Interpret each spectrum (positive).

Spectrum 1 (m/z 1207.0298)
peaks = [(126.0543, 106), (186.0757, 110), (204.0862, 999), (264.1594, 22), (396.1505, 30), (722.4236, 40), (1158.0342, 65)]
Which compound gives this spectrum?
Not annotated. Observed at 16.1 min.

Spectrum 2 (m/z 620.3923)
peaks = [(81.0695, 134, "C6H9+"), (95.0850, 260, "C7H11+"), (121.1013, 334, "C9H13+"), (139.1107, 131, "C9H15O+"), (241.1434, 137, "C13H21O4+"), (289.9428, 116), (331.9526, 155), (393.9712, 268), (455.9870, 203), (479.3731, 999, "C29H51O5+"), (540.0060, 565), (620.3915, 809, "precursor")]
Best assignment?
Composition C31H59NO9P+; not identified further. (p = 0.90). Observed at 14.8 min.

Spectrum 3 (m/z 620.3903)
peaks = [(79.0539, 141, "C6H7+"), (83.0849, 162, "C6H11+"), (93.0697, 239, "C7H9+"), (121.1008, 323, "C9H13+"), (210.1479, 97, "C12H20NO2+"), (241.1438, 149, "C13H21O4+"), (289.9437, 109), (331.9538, 154), (393.9698, 273), (479.3723, 999, "C29H51O5+"), (540.0056, 553), (620.3911, 823, "precursor")]
What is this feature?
Composition C31H59NO9P+; not identified further. Class: Glycerophospholipids. (p = 0.90). Observed at 14.9 min.

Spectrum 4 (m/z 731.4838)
peaks = [(69.0692, 45, "C5H9+"), (81.0694, 184, "C6H9+"), (83.0853, 105, "C6H11+"), (95.0852, 323, "C7H11+"), (97.1009, 98, "C7H13+"), (99.0803, 23), (109.1009, 200, "C8H13+"), (111.1166, 52, "C8H15+"), (121.1009, 114, "C9H13+"), (135.1168, 126, "C10H15+"), (137.1321, 43, "C10H17+"), (149.1322, 73, "C11H17+"), (155.0101, 21), (161.1332, 29), (175.1481, 26), (217.1955, 30), (249.2213, 67, "C17H29O+"), (251.2384, 28), (311.2587, 68, "C19H35O3+"), (323.2583, 39), (325.2741, 44, "C20H37O3+"), (559.4717, 999, "C36H63O4+")]
What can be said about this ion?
Likely formula C39H71O10P ([M+H]+, ion C39H72O10P+). (p = 0.96). Observed at 16.3 min.

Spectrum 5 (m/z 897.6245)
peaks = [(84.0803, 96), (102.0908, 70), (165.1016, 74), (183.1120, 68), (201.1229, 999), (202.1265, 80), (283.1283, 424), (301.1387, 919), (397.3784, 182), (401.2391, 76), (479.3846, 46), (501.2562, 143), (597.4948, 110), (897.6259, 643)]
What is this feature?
No confident match or formula. Observed at 14.2 min.

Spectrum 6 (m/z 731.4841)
peaks = [(69.0694, 34), (81.0696, 113, "C6H9+"), (95.0850, 227, "C7H11+"), (97.1007, 82, "C7H13+"), (109.1009, 162, "C8H13+"), (111.1167, 41, "C8H15+"), (121.1010, 102, "C9H13+"), (135.1165, 96, "C10H15+"), (149.1317, 54, "C11H17+"), (155.1059, 22), (175.1475, 24), (235.2057, 41, "C16H27O+"), (249.2211, 37), (311.2578, 45, "C19H35O3+"), (325.2744, 73, "C20H37O3+"), (559.4710, 999, "C36H63O4+")]
What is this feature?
Likely formula C39H71O10P ([M+H]+, ion C39H72O10P+). Class: Glycerophospholipids. (p = 0.97). Observed at 16.2 min.

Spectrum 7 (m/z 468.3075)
peaks = [(83.0850, 69, "C6H11+"), (95.0852, 158, "C7H11+"), (98.9841, 96, "H4O4P+"), (109.1006, 77, "C8H13+"), (123.1168, 36), (155.0100, 60, "C3H8O5P+"), (296.2945, 166, "C19H38NO+"), (325.2734, 436, "C20H37O3+"), (327.2889, 999, "C20H39O3+"), (450.2974, 170, "C22H45NO6P+"), (468.3078, 342, "precursor")]
What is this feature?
Level 3: LPE 17:0 | C22H46NO7P | [M+H]+. Observed at 13.3 min.

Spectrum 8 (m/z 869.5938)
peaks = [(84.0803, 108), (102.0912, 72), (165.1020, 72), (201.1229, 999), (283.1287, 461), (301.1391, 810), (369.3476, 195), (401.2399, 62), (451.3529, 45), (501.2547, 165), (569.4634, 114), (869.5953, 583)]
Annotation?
Unassigned. Observed at 13.4 min.

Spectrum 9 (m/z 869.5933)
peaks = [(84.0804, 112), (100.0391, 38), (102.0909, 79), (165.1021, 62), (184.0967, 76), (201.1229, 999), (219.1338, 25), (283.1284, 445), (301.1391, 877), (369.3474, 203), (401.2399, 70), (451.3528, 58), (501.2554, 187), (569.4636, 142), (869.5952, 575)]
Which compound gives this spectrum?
Unassigned. Observed at 13.3 min.

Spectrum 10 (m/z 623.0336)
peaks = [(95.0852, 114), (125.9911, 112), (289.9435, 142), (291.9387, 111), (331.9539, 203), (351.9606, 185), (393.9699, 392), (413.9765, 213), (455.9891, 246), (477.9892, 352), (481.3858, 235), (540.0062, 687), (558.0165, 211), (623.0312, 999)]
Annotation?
No annotation. Observed at 14.9 min.

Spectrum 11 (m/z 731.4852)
peaks = [(67.0540, 50, "C5H7+"), (81.0695, 149, "C6H9+"), (95.0853, 287, "C7H11+"), (109.1009, 241, "C8H13+"), (111.1168, 49, "C8H15+"), (121.1008, 110, "C9H13+"), (135.1169, 113, "C10H15+"), (137.1321, 45, "C10H17+"), (149.1328, 59, "C11H17+"), (155.1059, 44, "C9H15O2+"), (201.1223, 32), (237.2206, 44, "C16H29O+"), (325.2733, 77, "C20H37O3+"), (465.3568, 172, "C28H49O5+"), (559.4722, 999, "C36H63O4+")]
Which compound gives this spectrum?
Likely formula C39H71O10P ([M+H]+, ion C39H72O10P+). Class: Glycerophospholipids. (p = 0.96). Observed at 16.2 min.

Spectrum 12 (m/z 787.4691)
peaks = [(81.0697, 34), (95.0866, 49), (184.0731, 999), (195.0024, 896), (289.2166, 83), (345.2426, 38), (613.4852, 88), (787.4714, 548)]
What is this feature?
No confident match or formula. Observed at 16.2 min.

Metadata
Organism: Pleionea
Mass spectrometer: impact II
Study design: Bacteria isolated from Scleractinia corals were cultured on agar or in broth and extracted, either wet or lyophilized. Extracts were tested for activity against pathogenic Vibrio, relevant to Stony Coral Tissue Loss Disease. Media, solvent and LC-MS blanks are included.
Extract: Lyophilized
Strain: CnH1-48
Medium: agar
Title: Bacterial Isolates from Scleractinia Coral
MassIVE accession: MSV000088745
